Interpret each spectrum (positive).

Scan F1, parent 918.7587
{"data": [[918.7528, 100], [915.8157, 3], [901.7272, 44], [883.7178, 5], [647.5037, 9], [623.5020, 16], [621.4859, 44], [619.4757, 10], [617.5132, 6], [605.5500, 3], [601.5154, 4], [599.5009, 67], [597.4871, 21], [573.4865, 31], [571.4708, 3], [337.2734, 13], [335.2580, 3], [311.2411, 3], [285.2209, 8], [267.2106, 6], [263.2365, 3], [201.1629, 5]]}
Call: triacylglycerol; TG 56:9; C59H96O6; [M+NH4]+. Only the total of carbons and double bonds is known. Elutes at 587 s.
Fragment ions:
  201.1629: C15H21+
  263.2365: C18H31O+
  267.2106: C20H27+
  285.2209: C20H29O+
  335.2580: C21H35O3+
  337.2734: C21H37O3+
  571.4708: C37H63O4+
  573.4865: C37H65O4+
  597.4871: C39H65O4+
  599.5009: C39H67O4+
  605.5500: C39H73O4+
  617.5132: C39H69O5+
  619.4757: C41H63O4+
  621.4859: C41H65O4+
  623.5020: C41H67O4+
  647.5037: C43H67O4+
  883.7178: C59H95O5+ (loss of H2O + NH3)
  901.7272: C59H97O6+ (loss of NH3)
  918.7528: precursor

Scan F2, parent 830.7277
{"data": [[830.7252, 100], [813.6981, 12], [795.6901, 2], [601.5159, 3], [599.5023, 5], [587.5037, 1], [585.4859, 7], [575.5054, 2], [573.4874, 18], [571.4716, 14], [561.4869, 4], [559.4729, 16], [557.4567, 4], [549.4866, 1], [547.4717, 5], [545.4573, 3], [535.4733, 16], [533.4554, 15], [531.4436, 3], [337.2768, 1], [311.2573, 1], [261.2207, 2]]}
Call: Level 3: TG 49:4 | C52H92O6 | [M+NH4]+. Elutes at 589 s.
Fragment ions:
  261.2207: C18H29O+
  311.2573: C19H35O3+
  531.4436: C34H59O4+
  533.4554: C34H61O4+
  535.4733: C34H63O4+
  545.4573: C35H61O4+
  547.4717: C35H63O4+
  549.4866: C35H65O4+
  557.4567: C36H61O4+
  559.4729: C36H63O4+
  561.4869: C36H65O4+
  571.4716: C37H63O4+
  573.4874: C37H65O4+
  575.5054: C37H67O4+
  585.4859: C38H65O4+
  587.5037: C38H67O4+
  599.5023: C39H67O4+
  601.5159: C39H69O4+
  795.6901: C52H91O5+ (loss of H2O + NH3)
  813.6981: C52H93O6+ (loss of NH3)
  830.7252: precursor

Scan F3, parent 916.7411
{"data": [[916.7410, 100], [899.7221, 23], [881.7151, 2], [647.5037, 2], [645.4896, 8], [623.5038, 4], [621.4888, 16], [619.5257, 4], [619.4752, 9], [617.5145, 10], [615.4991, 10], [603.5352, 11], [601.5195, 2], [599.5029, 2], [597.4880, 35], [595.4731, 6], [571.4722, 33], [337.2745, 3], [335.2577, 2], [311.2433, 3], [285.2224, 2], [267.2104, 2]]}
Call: Lipid: TG 56:10 (C59H94O6, [M+NH4]+). Elutes at 577 s.
Fragment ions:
  267.2104: C20H27+
  285.2224: C20H29O+
  335.2577: C21H35O3+
  337.2745: C21H37O3+
  571.4722: C37H63O4+
  595.4731: C39H63O4+
  597.4880: C39H65O4+
  599.5029: C39H67O4+
  601.5195: C39H69O4+
  603.5352: C39H71O4+
  615.4991: C39H67O5+
  617.5145: C39H69O5+
  619.4752: C41H63O4+
  621.4888: C41H65O4+
  623.5038: C41H67O4+
  645.4896: C43H65O4+
  647.5037: C43H67O4+
  916.7410: precursor

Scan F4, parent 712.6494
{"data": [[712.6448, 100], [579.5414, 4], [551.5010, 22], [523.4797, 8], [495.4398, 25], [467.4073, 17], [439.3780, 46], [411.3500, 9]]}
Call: [M+NH4]+ of TG 40:0, C43H82O6 (rule-based lipid annotation). Elutes at 568 s.
Fragment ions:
  411.3500: C25H47O4+
  439.3780: C27H51O4+
  467.4073: C29H55O4+
  495.4398: C31H59O4+
  551.5010: C35H67O4+
  712.6448: precursor

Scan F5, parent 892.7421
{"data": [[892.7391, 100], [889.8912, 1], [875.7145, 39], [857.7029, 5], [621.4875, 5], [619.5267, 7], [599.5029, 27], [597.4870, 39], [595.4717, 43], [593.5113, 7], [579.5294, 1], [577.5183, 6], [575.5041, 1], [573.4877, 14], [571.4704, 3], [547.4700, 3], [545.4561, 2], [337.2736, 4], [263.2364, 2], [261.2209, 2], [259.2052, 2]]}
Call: triacylglycerol; TG 54:8; C57H94O6; [M+NH4]+. Sum composition; the individual chains are not resolved. Elutes at 579 s.
Fragment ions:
  259.2052: C18H27O+
  261.2209: C18H29O+
  337.2736: C21H37O3+
  545.4561: C35H61O4+
  547.4700: C35H63O4+
  571.4704: C37H63O4+
  573.4877: C37H65O4+
  577.5183: C37H69O4+
  593.5113: C37H69O5+
  595.4717: C39H63O4+
  597.4870: C39H65O4+
  599.5029: C39H67O4+
  619.5267: C39H71O5+
  621.4875: C41H65O4+
  857.7029: C57H93O5+ (loss of H2O + NH3)
  875.7145: C57H95O6+ (loss of NH3)
  892.7391: precursor

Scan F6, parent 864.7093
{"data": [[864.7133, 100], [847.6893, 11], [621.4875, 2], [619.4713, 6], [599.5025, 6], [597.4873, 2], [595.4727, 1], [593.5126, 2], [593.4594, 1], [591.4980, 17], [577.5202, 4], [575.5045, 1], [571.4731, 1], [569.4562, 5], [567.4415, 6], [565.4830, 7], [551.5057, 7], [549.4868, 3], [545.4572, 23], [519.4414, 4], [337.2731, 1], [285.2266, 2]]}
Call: [M+NH4]+ of TG 52:8, C55H90O6 (rule-based lipid annotation). Elutes at 567 s.
Fragment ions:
  337.2731: C21H37O3+
  519.4414: C33H59O4+
  545.4572: C35H61O4+
  549.4868: C35H65O4+
  551.5057: C35H67O4+
  565.4830: C35H65O5+
  567.4415: C37H59O4+
  569.4562: C37H61O4+
  571.4731: C37H63O4+
  575.5045: C37H67O4+
  577.5202: C37H69O4+
  591.4980: C37H67O5+
  593.4594: C39H61O4+
  593.5126: C37H69O5+
  595.4727: C39H63O4+
  597.4873: C39H65O4+
  599.5025: C39H67O4+
  619.4713: C41H63O4+
  621.4875: C41H65O4+
  864.7133: precursor

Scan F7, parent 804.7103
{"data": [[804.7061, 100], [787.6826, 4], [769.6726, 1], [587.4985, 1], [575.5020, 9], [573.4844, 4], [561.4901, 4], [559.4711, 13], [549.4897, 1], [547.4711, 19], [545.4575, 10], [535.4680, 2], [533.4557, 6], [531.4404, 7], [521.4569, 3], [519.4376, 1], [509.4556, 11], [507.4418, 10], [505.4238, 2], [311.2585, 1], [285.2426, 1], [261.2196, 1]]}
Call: [M+NH4]+ of TG 47:3, C50H90O6 (rule-based lipid annotation). Elutes at 587 s.
Fragment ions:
  285.2426: C17H33O3+
  311.2585: C19H35O3+
  505.4238: C32H57O4+
  507.4418: C32H59O4+
  509.4556: C32H61O4+
  521.4569: C33H61O4+
  531.4404: C34H59O4+
  533.4557: C34H61O4+
  545.4575: C35H61O4+
  547.4711: C35H63O4+
  549.4897: C35H65O4+
  559.4711: C36H63O4+
  561.4901: C36H65O4+
  573.4844: C37H65O4+
  575.5020: C37H67O4+
  769.6726: C50H89O5+ (loss of H2O + NH3)
  787.6826: C50H91O6+ (loss of NH3)
  804.7061: precursor

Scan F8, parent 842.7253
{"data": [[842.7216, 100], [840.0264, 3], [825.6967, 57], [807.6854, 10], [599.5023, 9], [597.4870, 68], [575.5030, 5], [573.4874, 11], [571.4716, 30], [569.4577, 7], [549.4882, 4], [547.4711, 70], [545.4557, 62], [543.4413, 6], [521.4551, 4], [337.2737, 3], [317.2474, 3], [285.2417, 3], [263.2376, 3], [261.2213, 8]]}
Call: Lipid: TG 50:5 (C53H92O6, [M+NH4]+). Elutes at 584 s.
Fragment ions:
  261.2213: C18H29O+
  317.2474: C21H33O2+
  521.4551: C33H61O4+
  543.4413: C35H59O4+
  545.4557: C35H61O4+
  547.4711: C35H63O4+
  549.4882: C35H65O4+
  569.4577: C37H61O4+
  571.4716: C37H63O4+
  573.4874: C37H65O4+
  575.5030: C37H67O4+
  597.4870: C39H65O4+
  599.5023: C39H67O4+
  807.6854: C53H91O5+ (loss of H2O + NH3)
  825.6967: C53H93O6+ (loss of NH3)
  842.7216: precursor

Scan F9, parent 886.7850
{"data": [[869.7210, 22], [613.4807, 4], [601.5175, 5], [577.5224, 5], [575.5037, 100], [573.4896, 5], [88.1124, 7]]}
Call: Lipid: TG 53:4 (C56H100O6, [M+NH4]+). Elutes at 582 s.
Fragment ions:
  88.1124: C5H14N+
  573.4896: C37H65O4+
  575.5037: C37H67O4+
  577.5224: C37H69O4+
  601.5175: C39H69O4+

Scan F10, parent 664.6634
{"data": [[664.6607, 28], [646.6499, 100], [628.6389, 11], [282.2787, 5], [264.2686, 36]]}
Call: Level 3: Cer 18:1;O2/25:0 | C43H85NO3 | [M+H]+. Elutes at 541 s.
Fragment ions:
  264.2686: C18H34N+
  282.2787: C18H36NO+
  628.6389: C43H82NO+ (loss of 2 H2O)
  646.6499: C43H84NO2+ (loss of H2O)
  664.6607: precursor

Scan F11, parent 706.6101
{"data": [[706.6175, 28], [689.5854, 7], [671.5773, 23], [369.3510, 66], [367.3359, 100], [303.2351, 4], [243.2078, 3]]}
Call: Lipid CE 20:4;O (C47H76O3, [M+NH4]+); chains and positions are not fixed. (p = 0.93). Elutes at 554 s.
Fragment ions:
  367.3359: C27H43+
  369.3510: C27H45+
  671.5773: C47H75O2+ (loss of H2O + NH3)
  689.5854: C47H77O3+ (loss of NH3)
  706.6175: precursor

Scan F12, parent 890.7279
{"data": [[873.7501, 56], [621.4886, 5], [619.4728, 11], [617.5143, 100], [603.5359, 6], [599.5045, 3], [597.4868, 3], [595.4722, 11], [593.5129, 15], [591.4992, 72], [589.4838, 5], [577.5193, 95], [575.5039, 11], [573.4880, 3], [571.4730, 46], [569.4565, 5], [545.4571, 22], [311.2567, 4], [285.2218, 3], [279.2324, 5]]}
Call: Tentative composition C57H96NO6+. Elutes at 573 s.
Fragment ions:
  279.2324: C18H31O2+
  545.4571: C35H61O4+
  569.4565: C37H61O4+
  571.4730: C37H63O4+
  575.5039: C37H67O4+
  577.5193: C37H69O4+
  589.4838: C37H65O5+
  591.4992: C37H67O5+
  593.5129: C37H69O5+
  595.4722: C39H63O4+
  603.5359: C39H71O4+
  617.5143: C39H69O5+
  619.4728: C41H63O4+
  621.4886: C41H65O4+

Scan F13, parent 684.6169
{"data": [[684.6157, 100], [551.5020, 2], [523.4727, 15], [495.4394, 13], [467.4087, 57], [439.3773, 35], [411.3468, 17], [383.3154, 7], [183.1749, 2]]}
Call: Lipid: TG 38:0 (C41H78O6, [M+NH4]+). Elutes at 546 s.
Fragment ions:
  383.3154: C23H43O4+
  411.3468: C25H47O4+
  439.3773: C27H51O4+
  467.4087: C29H55O4+
  495.4394: C31H59O4+
  523.4727: C33H63O4+
  551.5020: C35H67O4+
  684.6157: precursor

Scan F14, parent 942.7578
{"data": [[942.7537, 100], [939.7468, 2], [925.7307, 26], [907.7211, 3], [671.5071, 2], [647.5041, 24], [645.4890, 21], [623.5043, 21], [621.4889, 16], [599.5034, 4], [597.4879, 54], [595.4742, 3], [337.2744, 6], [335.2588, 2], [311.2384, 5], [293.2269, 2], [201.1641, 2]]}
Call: Lipid: TG 58:11 (C61H96O6, [M+NH4]+). Elutes at 583 s.
Fragment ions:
  293.2269: C22H29+
  311.2384: C22H31O+
  335.2588: C21H35O3+
  337.2744: C21H37O3+
  595.4742: C39H63O4+
  597.4879: C39H65O4+
  599.5034: C39H67O4+
  621.4889: C41H65O4+
  623.5043: C41H67O4+
  645.4890: C43H65O4+
  647.5041: C43H67O4+
  907.7211: C61H95O5+ (loss of H2O + NH3)
  925.7307: C61H97O6+ (loss of NH3)
  942.7537: precursor

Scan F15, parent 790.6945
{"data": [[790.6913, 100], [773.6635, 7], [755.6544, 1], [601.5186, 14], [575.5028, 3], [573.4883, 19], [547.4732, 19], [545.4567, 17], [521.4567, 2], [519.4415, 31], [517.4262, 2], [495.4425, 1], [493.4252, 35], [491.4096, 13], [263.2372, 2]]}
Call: Level 3: TG 46:3 | C49H88O6 | [M+NH4]+. Elutes at 574 s.
Fragment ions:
  263.2372: C18H31O+
  491.4096: C31H55O4+
  493.4252: C31H57O4+
  517.4262: C33H57O4+
  519.4415: C33H59O4+
  521.4567: C33H61O4+
  545.4567: C35H61O4+
  547.4732: C35H63O4+
  573.4883: C37H65O4+
  575.5028: C37H67O4+
  601.5186: C39H69O4+
  773.6635: C49H89O6+ (loss of NH3)
  790.6913: precursor

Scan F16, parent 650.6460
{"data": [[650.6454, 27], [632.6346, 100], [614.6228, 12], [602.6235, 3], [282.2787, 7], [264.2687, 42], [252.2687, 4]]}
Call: Level 3: Cer 18:1;O2/24:0 | C42H83NO3 | [M+H]+. Elutes at 528 s.
Fragment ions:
  252.2687: C17H34N+
  264.2687: C18H34N+
  282.2787: C18H36NO+
  614.6228: C42H80NO+ (loss of 2 H2O)
  632.6346: C42H82NO2+ (loss of H2O)
  650.6454: precursor

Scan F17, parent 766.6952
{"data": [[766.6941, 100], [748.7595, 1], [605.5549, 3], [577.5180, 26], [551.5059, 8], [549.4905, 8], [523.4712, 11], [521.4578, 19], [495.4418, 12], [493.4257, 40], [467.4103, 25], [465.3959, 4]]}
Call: triacylglycerol; TG 44:1; C47H88O6; [M+NH4]+. Elutes at 589 s.
Fragment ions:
  465.3959: C29H53O4+
  467.4103: C29H55O4+
  493.4257: C31H57O4+
  495.4418: C31H59O4+
  521.4578: C33H61O4+
  523.4712: C33H63O4+
  549.4905: C35H65O4+
  551.5059: C35H67O4+
  577.5180: C37H69O4+
  605.5549: C39H73O4+
  766.6941: precursor

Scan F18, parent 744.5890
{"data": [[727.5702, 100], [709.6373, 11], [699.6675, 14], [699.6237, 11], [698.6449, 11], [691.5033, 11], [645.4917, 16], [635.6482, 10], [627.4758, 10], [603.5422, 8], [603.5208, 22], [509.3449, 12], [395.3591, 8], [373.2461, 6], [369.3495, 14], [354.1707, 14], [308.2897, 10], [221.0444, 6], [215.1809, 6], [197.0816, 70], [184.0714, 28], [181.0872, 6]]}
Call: Not annotated. Elutes at 533 s.

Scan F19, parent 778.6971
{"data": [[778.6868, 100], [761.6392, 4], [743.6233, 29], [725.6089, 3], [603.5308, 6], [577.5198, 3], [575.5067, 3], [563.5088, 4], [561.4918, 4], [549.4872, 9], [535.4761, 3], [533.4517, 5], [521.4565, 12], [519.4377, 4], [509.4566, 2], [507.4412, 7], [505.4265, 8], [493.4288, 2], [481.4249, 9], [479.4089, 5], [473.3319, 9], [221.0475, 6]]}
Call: triacylglycerol; TG 45:2; C48H88O6; [M+NH4]+. Elutes at 584 s.
Fragment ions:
  479.4089: C30H55O4+
  481.4249: C30H57O4+
  493.4288: C31H57O4+
  505.4265: C32H57O4+
  507.4412: C32H59O4+
  509.4566: C32H61O4+
  519.4377: C33H59O4+
  521.4565: C33H61O4+
  535.4761: C34H63O4+
  549.4872: C35H65O4+
  561.4918: C36H65O4+
  575.5067: C37H67O4+
  577.5198: C37H69O4+
  778.6868: precursor

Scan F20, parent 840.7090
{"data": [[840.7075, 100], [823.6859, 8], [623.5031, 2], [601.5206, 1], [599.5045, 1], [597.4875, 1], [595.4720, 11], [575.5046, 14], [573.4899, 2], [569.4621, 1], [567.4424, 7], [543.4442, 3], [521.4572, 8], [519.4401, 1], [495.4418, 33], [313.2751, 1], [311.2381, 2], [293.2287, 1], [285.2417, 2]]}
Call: triacylglycerol; TG 50:6; C53H90O6; [M+NH4]+. Elutes at 582 s.
Fragment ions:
  285.2417: C17H33O3+
  311.2381: C22H31O+
  313.2751: C19H37O3+
  495.4418: C31H59O4+
  521.4572: C33H61O4+
  543.4442: C35H59O4+
  567.4424: C37H59O4+
  573.4899: C37H65O4+
  575.5046: C37H67O4+
  595.4720: C39H63O4+
  597.4875: C39H65O4+
  599.5045: C39H67O4+
  601.5206: C39H69O4+
  623.5031: C41H67O4+
  823.6859: C53H91O6+ (loss of NH3)
  840.7075: precursor

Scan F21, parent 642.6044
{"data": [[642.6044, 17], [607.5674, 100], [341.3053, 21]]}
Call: Fragments are those of a diacylglycerol. Mass fits DG 18:0_18:0, C39H76O5, as [M+NH4]+. Elutes at 530 s.
Fragment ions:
  341.3053: C21H41O3+
  607.5674: C39H75O4+ (loss of H2O + NH3)
  642.6044: precursor

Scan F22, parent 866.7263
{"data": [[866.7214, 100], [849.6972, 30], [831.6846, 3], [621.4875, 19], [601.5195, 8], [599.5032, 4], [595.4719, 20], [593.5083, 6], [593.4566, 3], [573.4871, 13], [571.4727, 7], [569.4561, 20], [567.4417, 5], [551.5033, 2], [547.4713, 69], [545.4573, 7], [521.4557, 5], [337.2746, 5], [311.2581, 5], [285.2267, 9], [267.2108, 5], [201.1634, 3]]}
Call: Lipid: TG 52:7 (C55H92O6, [M+NH4]+). Elutes at 579 s.
Fragment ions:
  201.1634: C15H21+
  267.2108: C20H27+
  311.2581: C19H35O3+
  337.2746: C21H37O3+
  521.4557: C33H61O4+
  545.4573: C35H61O4+
  547.4713: C35H63O4+
  567.4417: C37H59O4+
  569.4561: C37H61O4+
  571.4727: C37H63O4+
  573.4871: C37H65O4+
  593.4566: C39H61O4+
  595.4719: C39H63O4+
  599.5032: C39H67O4+
  601.5195: C39H69O4+
  621.4875: C41H65O4+
  831.6846: C55H91O5+ (loss of H2O + NH3)
  849.6972: C55H93O6+ (loss of NH3)
  866.7214: precursor

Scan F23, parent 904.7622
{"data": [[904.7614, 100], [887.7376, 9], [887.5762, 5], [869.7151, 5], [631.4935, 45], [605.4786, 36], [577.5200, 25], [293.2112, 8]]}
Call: [M+NH4]+ of C55H98O8. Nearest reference: TG 52:4;O2; the fit is partial. Class: triacylglycerol. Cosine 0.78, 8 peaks. Elutes at 539 s.
Fragment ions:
  293.2112: C18H29O3+
  577.5200: C37H69O4+
  605.4786: C37H65O6+
  631.4935: C39H67O6+
  904.7614: precursor

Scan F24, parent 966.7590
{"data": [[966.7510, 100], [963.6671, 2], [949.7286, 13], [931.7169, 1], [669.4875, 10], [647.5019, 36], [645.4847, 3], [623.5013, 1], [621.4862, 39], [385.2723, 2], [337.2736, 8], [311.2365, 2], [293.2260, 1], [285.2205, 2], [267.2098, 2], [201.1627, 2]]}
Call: Level 3: TG 60:13 | C63H96O6 | [M+NH4]+. Sum composition; the individual chains are not resolved. Elutes at 580 s.
Fragment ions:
  201.1627: C15H21+
  267.2098: C20H27+
  285.2205: C20H29O+
  311.2365: C22H31O+
  337.2736: C21H37O3+
  621.4862: C41H65O4+
  645.4847: C43H65O4+
  647.5019: C43H67O4+
  669.4875: C45H65O4+
  949.7286: C63H97O6+ (loss of NH3)
  966.7510: precursor

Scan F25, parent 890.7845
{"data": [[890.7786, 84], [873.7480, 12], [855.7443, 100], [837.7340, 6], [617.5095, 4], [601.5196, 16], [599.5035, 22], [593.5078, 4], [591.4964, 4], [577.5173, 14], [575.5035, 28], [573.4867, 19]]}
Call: Ion C55H104NO7+, likely [M+NH4]+ of C55H100O7; structure open. Likely class: Glycerolipids. (p = 0.99). Elutes at 552 s.
Fragment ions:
  573.4867: C37H65O4+
  575.5035: C37H67O4+
  577.5173: C37H69O4+
  591.4964: C37H67O5+
  601.5196: C39H69O4+
  837.7340: C55H97O5+ (loss of 2 H2O + NH3)
  855.7443: C55H99O6+ (loss of H2O + NH3)
  890.7786: precursor

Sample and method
Sample origin: Rattus norvegicus
Treatment: untrained control
Strain: low responder to training (LRT)
Method: RP LC-QTOF
Sex: Female
Material: plasma
Time: 106 week of age
Title: Metabolomics Workbench ST000759 - GNPS - Age and exercise effect on metabolomics in rats
